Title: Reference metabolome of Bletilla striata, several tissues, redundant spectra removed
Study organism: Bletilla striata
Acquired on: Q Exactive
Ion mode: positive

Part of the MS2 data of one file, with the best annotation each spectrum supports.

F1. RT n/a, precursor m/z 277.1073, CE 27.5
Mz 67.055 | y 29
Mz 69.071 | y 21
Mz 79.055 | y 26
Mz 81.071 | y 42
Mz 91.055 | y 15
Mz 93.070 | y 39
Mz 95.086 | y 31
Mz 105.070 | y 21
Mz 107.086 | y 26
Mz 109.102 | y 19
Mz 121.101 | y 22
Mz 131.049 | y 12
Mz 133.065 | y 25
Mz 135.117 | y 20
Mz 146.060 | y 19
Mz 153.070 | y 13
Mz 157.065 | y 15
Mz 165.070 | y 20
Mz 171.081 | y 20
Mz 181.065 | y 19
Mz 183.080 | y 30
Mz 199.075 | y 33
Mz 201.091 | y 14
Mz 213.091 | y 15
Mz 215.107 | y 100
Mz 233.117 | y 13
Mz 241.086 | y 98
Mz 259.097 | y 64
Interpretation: Ion C15H17O5+, likely [M+H]+ of C15H16O5; structure open.

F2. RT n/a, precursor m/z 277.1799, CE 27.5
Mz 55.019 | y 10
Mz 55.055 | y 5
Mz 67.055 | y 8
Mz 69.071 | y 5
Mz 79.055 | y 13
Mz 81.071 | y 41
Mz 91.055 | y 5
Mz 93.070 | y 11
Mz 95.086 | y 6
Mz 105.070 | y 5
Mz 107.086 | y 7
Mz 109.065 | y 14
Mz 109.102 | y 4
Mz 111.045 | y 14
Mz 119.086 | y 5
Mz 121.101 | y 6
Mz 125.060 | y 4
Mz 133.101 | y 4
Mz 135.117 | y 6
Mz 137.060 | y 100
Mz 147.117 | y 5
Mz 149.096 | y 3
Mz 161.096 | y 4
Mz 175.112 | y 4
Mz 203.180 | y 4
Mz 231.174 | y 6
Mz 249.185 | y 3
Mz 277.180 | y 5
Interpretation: Assigned ions: 137.060 C8H9O2+, 81.071 C6H9+. Composition C17H25O3+; not identified further.

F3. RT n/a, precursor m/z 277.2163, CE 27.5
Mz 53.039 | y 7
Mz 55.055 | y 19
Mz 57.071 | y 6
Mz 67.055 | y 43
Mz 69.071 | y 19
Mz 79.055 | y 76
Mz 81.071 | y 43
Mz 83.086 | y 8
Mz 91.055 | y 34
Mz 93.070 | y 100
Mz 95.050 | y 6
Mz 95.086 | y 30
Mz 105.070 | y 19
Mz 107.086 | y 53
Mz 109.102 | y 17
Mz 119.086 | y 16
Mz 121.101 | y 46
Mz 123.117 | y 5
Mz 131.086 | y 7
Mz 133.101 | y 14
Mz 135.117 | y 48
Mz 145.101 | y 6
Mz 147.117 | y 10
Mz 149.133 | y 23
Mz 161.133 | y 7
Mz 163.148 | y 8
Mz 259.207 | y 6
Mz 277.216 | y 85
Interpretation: Fragments: 93.070 C7H9+, 79.055 C6H7+. Lipid FA 18:3;O (C18H30O3, [M+H-H2O]+), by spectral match. Compound class: fatty acid.

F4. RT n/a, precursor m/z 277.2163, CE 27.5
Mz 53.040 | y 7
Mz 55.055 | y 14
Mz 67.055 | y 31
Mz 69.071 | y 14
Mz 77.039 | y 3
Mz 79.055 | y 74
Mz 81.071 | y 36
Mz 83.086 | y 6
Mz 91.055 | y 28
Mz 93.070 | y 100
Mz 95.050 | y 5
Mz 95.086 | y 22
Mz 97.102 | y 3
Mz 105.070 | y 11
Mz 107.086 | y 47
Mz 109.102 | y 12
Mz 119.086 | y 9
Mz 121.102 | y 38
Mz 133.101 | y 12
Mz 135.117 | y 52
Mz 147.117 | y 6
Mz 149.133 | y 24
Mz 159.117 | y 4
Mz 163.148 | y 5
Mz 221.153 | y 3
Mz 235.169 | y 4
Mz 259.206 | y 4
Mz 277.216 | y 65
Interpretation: [M+H-H2O]+ of FA 18:3;O, C18H30O3; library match, given at the level the spectrum supports. Compound class: fatty acid.

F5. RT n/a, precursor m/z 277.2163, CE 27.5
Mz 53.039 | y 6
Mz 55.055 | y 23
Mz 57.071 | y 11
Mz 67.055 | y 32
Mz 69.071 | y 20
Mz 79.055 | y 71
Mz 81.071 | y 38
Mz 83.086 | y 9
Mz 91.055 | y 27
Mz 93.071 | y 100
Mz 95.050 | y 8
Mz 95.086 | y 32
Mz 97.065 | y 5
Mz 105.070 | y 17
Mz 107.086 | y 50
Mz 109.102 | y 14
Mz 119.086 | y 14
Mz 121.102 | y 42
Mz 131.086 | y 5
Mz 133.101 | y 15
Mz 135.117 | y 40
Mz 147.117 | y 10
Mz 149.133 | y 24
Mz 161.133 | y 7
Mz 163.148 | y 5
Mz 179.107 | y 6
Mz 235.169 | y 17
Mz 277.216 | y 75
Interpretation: Composition C18H29O2+; not identified further.
